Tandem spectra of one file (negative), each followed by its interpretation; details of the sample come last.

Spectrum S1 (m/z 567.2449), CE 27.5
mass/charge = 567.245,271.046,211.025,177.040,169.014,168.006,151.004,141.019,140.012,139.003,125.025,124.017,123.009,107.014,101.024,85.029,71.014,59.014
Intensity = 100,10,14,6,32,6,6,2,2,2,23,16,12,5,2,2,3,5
ion = precursor,C11H11O8-,C9H7O6-,C6H9O6-,C7H5O5-,C7H4O5-•,-,C6H5O4-,-,-,C6H5O3-,C6H4O3-•,-,-,C4H5O3-,C4H5O2-,C3H3O2-,C2H3O2-
-> The ion is C28H39O12-.

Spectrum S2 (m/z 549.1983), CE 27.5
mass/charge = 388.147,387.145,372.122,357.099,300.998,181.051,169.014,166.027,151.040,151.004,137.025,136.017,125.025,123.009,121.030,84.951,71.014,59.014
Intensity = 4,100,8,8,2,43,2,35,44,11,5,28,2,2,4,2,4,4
ion = -,C21H23O7- (loss of C6H10O5),-,C19H17O7- (loss of C8H16O5),-,C9H9O4-,-,C8H6O4-•,C8H7O3-,-,C7H5O3-,C7H4O3-•,-,-,C7H5O2-,-,-,-
-> Likely formula C27H34O12 ([M-H]-, ion C27H33O12-). Class: Lignan glycosides.
Possible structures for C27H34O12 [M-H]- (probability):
Eucommin A, COc1cc(C2OCC3C(c4cc(OC)c(OC5OC(CO)C(O)C(O)C5O)c(OC)c4)OCC23)ccc1O (16%)
Isoeucommin A, COc1cc(C2OCC3C(c4cc(OC)c(O)c(OC)c4)OCC23)ccc1OC1OC(CO)C(O)C(O)C1O (6%)
not listed (78%)

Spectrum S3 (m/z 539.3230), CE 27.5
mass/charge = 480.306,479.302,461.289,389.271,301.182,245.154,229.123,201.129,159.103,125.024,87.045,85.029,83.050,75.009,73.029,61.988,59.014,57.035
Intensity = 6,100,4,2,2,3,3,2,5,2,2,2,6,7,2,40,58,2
ion = -,C27H43O7- (loss of C2H4O2),-,-,-,-,-,-,C8H15O3-,-,-,-,C5H7O-,C2H3O3-,-,-,C2H3O2-,-
-> The ion is C29H47O9-. Class: Steroids and steroid derivatives.

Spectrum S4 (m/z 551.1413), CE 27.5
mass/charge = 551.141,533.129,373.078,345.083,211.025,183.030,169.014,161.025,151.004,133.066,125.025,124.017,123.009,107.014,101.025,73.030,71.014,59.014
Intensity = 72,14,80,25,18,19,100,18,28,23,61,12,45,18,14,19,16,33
ion = precursor,C25H25O13- (loss of H2O),C15H17O11- (loss of C10H10O3),C14H17O10-,C9H7O6-,C8H7O5-,C7H5O5-,C9H5O3-,-,C9H9O-,C6H5O3-,C6H4O3-•,-,-,C4H5O3-,C3H5O2-,C3H3O2-,C2H3O2-
-> Likely formula C25H28O14 ([M-H]-, ion C25H27O14-).

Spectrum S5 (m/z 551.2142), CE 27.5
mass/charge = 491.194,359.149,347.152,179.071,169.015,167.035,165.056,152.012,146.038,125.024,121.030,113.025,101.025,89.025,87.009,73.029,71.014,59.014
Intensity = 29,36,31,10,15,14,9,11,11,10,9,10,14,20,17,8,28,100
ion = C25H31O10- (loss of C2H4O2),C20H23O6- (loss of C7H12O6),C19H23O6-,C10H11O3-,C7H5O5-,C8H7O4-,C9H9O3-,C7H4O4-•,C9H6O2-•,C6H5O3-,C7H5O2-,C5H5O3-,C4H5O3-,C3H5O3-,C3H3O3-,C3H5O2-,C3H3O2-,C2H3O2-
-> The ion is C27H35O12-.

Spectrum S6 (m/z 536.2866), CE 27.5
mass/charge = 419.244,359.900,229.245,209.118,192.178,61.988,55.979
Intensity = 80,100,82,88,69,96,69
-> Not annotated.

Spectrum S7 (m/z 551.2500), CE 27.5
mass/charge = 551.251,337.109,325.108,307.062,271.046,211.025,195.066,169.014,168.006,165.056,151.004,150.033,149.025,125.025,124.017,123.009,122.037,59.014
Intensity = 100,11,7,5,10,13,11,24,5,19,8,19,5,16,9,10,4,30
ion = precursor,-,-,-,C11H11O8-,C9H7O6-,C10H11O4-,C7H5O5-,C7H4O5-•,C9H9O3-,-,C8H6O3-•,C8H5O3-,C6H5O3-,C6H4O3-•,-,C7H6O2-•,C2H3O2-
-> The ion is C28H39O11-.

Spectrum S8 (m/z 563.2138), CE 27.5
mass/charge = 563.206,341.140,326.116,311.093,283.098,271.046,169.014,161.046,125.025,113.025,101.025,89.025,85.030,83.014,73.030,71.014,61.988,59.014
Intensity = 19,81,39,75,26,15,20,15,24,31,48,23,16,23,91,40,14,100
ion = -,C20H21O5-,C19H18O5-•,C18H15O5-,C17H15O4-,C11H11O8-,C7H5O5-,C6H9O5-,C6H5O3-,C5H5O3-,C4H5O3-,C3H5O3-,C4H5O2-,C4H3O2-,C3H5O2-,C3H3O2-,-,C2H3O2-
-> The ion is C28H35O12-.

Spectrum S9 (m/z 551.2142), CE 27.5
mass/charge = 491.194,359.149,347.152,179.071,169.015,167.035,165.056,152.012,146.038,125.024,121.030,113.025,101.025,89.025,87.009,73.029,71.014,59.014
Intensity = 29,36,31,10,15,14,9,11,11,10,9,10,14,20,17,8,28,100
ion = C25H31O10- (loss of C2H4O2),C20H23O6- (loss of C7H12O6),C19H23O6-,C10H11O3-,C7H5O5-,C8H7O4-,C9H9O3-,C7H4O4-•,C9H6O2-•,C6H5O3-,C7H5O2-,C5H5O3-,C4H5O3-,C3H5O3-,C3H3O3-,C3H5O2-,C3H3O2-,C2H3O2-
-> The ion is C27H35O12-.

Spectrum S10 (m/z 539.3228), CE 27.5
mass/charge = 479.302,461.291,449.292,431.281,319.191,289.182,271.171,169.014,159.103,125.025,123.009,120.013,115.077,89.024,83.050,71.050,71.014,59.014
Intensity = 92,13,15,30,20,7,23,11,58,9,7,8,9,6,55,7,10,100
ion = C27H43O7- (loss of C2H4O2),C27H41O6- (loss of C2H6O3),C26H41O6- (loss of C3H6O3),C26H39O5- (loss of C3H8O4),C19H27O4-,C18H25O3-,C18H23O2-,C7H5O5-,C8H15O3-,C6H5O3-,-,-,C6H11O2-,C3H5O3-,C5H7O-,C4H7O-,C3H3O2-,C2H3O2-
-> The ion is C29H47O9-. Class: Steroids and steroid derivatives.

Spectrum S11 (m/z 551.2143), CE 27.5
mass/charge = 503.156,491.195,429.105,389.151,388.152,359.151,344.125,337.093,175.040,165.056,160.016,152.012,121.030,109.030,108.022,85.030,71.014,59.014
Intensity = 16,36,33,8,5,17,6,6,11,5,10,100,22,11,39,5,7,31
ion = C25H27O11- (loss of C2H8O),C25H31O10- (loss of C2H4O2),C18H21O12- (loss of C9H14),-,-,C20H23O6- (loss of C7H12O6),-,C16H17O8-,C10H7O3-,C9H9O3-,-,C7H4O4-•,C7H5O2-,C6H5O2-,C6H4O2-•,C4H5O2-,C3H3O2-,C2H3O2-
-> The ion is C27H35O12-.

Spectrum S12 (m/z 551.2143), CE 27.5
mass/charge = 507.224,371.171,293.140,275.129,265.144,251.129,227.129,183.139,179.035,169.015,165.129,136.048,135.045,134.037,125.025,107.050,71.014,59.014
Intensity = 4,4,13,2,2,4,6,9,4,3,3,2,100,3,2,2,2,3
ion = -,C18H27O8- (loss of C9H8O4),C16H21O5-,-,-,-,C12H19O4-,C11H19O2-,-,-,-,-,C8H7O2-,-,-,-,-,-
-> Likely formula C27H36O12 ([M-H]-, ion C27H35O12-).

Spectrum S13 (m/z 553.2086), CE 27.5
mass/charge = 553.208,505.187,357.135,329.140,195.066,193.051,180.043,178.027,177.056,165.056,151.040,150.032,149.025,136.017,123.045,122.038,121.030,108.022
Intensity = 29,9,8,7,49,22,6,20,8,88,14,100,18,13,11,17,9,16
ion = precursor,C29H29O8- (loss of CH4O2),C20H21O6- (loss of C10H12O4),C19H21O5-,C10H11O4-,C10H9O4-,-,C9H6O4-•,C10H9O3-,C9H9O3-,C8H7O3-,C8H6O3-•,C8H5O3-,C7H4O3-•,C7H7O2-,C7H6O2-•,C7H5O2-,C6H4O2-•
-> Likely formula C30H34O10 ([M-H]-, ion C30H33O10-).
Possible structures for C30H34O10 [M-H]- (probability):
COc1cc(C(O)C(CO)Oc2ccc(C3Oc4c(OC)cc(C=CCO)cc4C3CO)cc2OC)ccc1O (8%)
COc1cc(C(O)C(CO)Oc2ccc(C3OCC4C(c5ccc(O)c(OC)c5)OCC34)cc2OC)ccc1O (6%)
not listed (86%)

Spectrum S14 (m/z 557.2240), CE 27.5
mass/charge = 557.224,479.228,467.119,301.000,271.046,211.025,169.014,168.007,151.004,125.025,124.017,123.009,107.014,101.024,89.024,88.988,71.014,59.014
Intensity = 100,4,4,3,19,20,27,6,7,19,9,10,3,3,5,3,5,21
ion = precursor,-,-,-,-,C9H7O6-,C7H5O5-,C7H4O5-•,-,C6H5O3-,C6H4O3-•,-,-,C4H5O3-,C3H5O3-,-,C3H3O2-,C2H3O2-
-> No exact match. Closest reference: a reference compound, CC1=CC(=O)CC(C)(C)C1CCC(C)OC1OC(COC(=O)c2cc(O)c(O)c(O)c2)C(O)C(O)C1O ([M-H]- 523.2185), shifted by +34.0055 (+H2O2). That gives C26H38O13 ([M-H]-). The scaffold is a hypothesis.

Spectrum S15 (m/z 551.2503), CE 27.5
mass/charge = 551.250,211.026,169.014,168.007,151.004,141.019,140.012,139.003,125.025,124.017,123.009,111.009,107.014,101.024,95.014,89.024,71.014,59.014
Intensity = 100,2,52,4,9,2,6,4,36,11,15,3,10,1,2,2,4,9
ion = precursor,C9H7O6-,C7H5O5-,-,-,C6H5O4-,C6H4O4-•,-,C6H5O3-,C6H4O3-•,-,C5H3O3-,-,-,C5H3O2-,-,C3H3O2-,C2H3O2-
-> Likely formula C28H40O11 ([M-H]-, ion C28H39O11-).

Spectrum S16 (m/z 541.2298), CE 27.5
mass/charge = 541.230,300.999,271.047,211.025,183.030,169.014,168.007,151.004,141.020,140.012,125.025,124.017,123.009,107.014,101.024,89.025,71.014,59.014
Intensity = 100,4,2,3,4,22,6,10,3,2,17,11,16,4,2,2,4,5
ion = precursor,-,C11H11O8-,C9H7O6-,C8H7O5-,C7H5O5-,C7H4O5-•,-,C6H5O4-,C6H4O4-•,C6H5O3-,C6H4O3-•,-,-,C4H5O3-,C3H5O3-,C3H3O2-,C2H3O2-
-> Likely formula C26H38O12 ([M-H]-, ion C26H37O12-).

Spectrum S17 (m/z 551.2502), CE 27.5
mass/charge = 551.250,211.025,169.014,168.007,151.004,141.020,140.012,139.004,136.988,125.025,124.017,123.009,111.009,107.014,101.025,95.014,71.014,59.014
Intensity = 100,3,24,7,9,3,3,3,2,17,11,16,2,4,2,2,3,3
ion = precursor,C9H7O6-,C7H5O5-,C7H4O5-•,-,C6H5O4-,C6H4O4-•,-,-,C6H5O3-,C6H4O3-•,-,C5H3O3-,-,C4H5O3-,C5H3O2-,C3H3O2-,C2H3O2-
-> Likely formula C28H40O11 ([M-H]-, ion C28H39O11-).

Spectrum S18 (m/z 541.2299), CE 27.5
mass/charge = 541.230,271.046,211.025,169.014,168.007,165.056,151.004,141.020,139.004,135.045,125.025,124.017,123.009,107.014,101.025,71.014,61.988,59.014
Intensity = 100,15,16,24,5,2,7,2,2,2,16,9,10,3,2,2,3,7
ion = precursor,C11H11O8-,C9H7O6-,C7H5O5-,C7H4O5-•,C9H9O3-,-,C6H5O4-,-,C8H7O2-,C6H5O3-,C6H4O3-•,-,-,C4H5O3-,C3H3O2-,-,C2H3O2-
-> The ion is C26H37O12-.

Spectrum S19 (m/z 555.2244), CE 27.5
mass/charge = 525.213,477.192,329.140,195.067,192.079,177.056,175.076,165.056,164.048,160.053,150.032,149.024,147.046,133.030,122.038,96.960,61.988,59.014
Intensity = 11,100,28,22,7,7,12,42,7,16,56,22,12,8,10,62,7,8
ion = C29H33O9- (loss of CH2O),C28H29O7- (loss of C2H6O3),C19H21O5-,C10H11O4-,-,C10H9O3-,C11H11O2-,C9H9O3-,-,C10H8O2-•,C8H6O3-•,C8H5O3-,C9H7O2-,C8H5O2-,C7H6O2-•,-,-,C2H3O2-
-> Likely formula C30H36O10 ([M-H]-, ion C30H35O10-).
Possible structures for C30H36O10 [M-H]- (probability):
COc1cc(CC2COC(c3ccc(OC(CO)C(O)c4ccc(O)c(OC)c4)c(OC)c3)C2CO)ccc1O (19%)
COc1cc(C(O)C(CO)Oc2ccc(CC3COC(c4ccc(O)c(OC)c4)C3CO)cc2OC)ccc1O (3%)
not listed (78%)

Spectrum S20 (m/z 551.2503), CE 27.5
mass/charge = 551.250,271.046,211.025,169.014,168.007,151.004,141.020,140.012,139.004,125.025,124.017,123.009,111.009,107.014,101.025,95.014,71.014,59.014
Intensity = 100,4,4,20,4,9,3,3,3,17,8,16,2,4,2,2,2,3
ion = precursor,C11H11O8-,C9H7O6-,C7H5O5-,C7H4O5-•,-,C6H5O4-,C6H4O4-•,-,C6H5O3-,C6H4O3-•,-,C5H3O3-,-,C4H5O3-,C5H3O2-,C3H3O2-,C2H3O2-
-> Likely formula C28H40O11 ([M-H]-, ion C28H39O11-).

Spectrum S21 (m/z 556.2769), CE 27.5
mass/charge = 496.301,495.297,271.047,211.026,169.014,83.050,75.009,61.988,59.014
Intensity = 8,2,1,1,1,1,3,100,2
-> No annotation.

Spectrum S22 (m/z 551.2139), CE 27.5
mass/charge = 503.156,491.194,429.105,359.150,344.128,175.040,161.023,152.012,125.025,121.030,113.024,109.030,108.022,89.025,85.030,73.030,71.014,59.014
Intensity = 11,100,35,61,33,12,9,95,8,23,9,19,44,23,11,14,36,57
ion = C25H27O11- (loss of C2H8O),C25H31O10- (loss of C2H4O2),C18H21O12- (loss of C9H14),C20H23O6- (loss of C7H12O6),C19H20O6-•,C10H7O3-,-,C7H4O4-•,C6H5O3-,C7H5O2-,C5H5O3-,C6H5O2-,C6H4O2-•,C3H5O3-,C4H5O2-,C3H5O2-,C3H3O2-,C2H3O2-
-> The ion is C27H35O12-.

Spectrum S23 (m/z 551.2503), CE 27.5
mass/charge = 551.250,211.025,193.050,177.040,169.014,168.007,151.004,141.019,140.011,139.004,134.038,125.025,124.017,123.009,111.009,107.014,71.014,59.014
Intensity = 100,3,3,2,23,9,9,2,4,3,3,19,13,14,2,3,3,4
ion = precursor,C9H7O6-,C10H9O4-,C6H9O6-,C7H5O5-,C7H4O5-•,-,C6H5O4-,C6H4O4-•,-,C8H6O2-•,C6H5O3-,C6H4O3-•,-,C5H3O3-,-,C3H3O2-,C2H3O2-
-> Likely formula C28H40O11 ([M-H]-, ion C28H39O11-).

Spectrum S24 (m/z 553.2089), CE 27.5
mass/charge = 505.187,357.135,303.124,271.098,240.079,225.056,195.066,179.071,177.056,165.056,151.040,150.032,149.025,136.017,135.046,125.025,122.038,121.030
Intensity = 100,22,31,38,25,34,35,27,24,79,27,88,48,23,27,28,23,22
ion = C29H29O8- (loss of CH4O2),C20H21O6- (loss of C10H12O4),C17H19O5-,C16H15O4-,C15H12O3-•,C14H9O3-,C10H11O4-,C10H11O3-,C10H9O3-,C9H9O3-,C8H7O3-,C8H6O3-•,C8H5O3-,C7H4O3-•,C8H7O2-,C6H5O3-,C7H6O2-•,C7H5O2-
-> Likely formula C30H34O10 ([M-H]-, ion C30H33O10-).

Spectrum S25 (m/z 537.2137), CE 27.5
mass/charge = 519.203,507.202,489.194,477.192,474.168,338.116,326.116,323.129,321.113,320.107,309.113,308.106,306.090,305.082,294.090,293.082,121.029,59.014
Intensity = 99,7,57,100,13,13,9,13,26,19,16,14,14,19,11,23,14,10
ion = C30H31O8- (loss of H2O),C29H31O8- (loss of CH2O),C29H29O7- (loss of CH4O2),C28H29O7- (loss of C2H4O2),C28H26O7-•,C20H18O5-•,-,C20H19O4-,C20H17O4-,C20H16O4-•,C19H17O4-,C19H16O4-•,C19H14O4-•,C19H13O4-,C18H14O4-•,C18H13O4-,C7H5O2-,C2H3O2-
-> The ion is best explained as C30H33O9-.

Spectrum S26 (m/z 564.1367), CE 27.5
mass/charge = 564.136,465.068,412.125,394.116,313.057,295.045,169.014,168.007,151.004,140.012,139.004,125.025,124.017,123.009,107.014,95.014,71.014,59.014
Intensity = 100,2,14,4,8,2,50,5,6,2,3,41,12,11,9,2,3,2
ion = precursor,C20H17O13- (loss of C5H9NO),C18H22NO10- (loss of C7H4O4),C18H20NO9- (loss of C7H6O5),C13H13O9-,-,C7H5O5-,C7H4O5-•,-,-,-,C6H5O3-,C6H4O3-•,-,-,C5H3O2-,C3H3O2-,C2H3O2-
-> Likely formula C25H27NO14 ([M-H]-, ion C25H26NO14-).

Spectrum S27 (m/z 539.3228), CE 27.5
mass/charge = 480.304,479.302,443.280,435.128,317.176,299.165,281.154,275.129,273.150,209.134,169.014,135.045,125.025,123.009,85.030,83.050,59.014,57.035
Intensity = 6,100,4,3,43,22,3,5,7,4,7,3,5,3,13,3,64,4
ion = -,C27H43O7- (loss of C2H4O2),C27H39O5- (loss of C2H8O4),-,C19H25O4-,-,-,C16H19O4-,C17H21O3-,-,C7H5O5-,-,C6H5O3-,-,C4H5O2-,-,C2H3O2-,C3H5O-
-> The ion is C29H47O9-. Class: Steroids and steroid derivatives.

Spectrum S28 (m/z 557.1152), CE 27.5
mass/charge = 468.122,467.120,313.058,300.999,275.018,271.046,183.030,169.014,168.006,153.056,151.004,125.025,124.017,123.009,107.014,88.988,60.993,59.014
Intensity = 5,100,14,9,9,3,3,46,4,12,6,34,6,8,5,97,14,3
ion = -,C21H23O12- (loss of C2H2O4),C13H13O9-,-,-,-,-,C7H5O5-,-,C8H9O3-,-,C6H5O3-,-,-,-,C2HO4-,CHO3-,-
-> The ion is C23H25O16-.

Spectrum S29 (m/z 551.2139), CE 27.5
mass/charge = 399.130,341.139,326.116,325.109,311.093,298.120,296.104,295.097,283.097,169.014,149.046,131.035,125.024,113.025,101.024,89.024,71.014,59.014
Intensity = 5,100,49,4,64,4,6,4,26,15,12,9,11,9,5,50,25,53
ion = C18H23O10- (loss of C9H12O2),C20H21O5-,C19H18O5-•,-,C18H15O5-,-,-,C18H15O4-,C17H15O4-,C7H5O5-,C5H9O5-,C5H7O4-,C6H5O3-,C5H5O3-,C4H5O3-,C3H5O3-,C3H3O2-,C2H3O2-
-> Likely formula C27H36O12 ([M-H]-, ion C27H35O12-).

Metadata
Study organism: Stachyurus yunnanensis
Instrument: Q Exactive
Title: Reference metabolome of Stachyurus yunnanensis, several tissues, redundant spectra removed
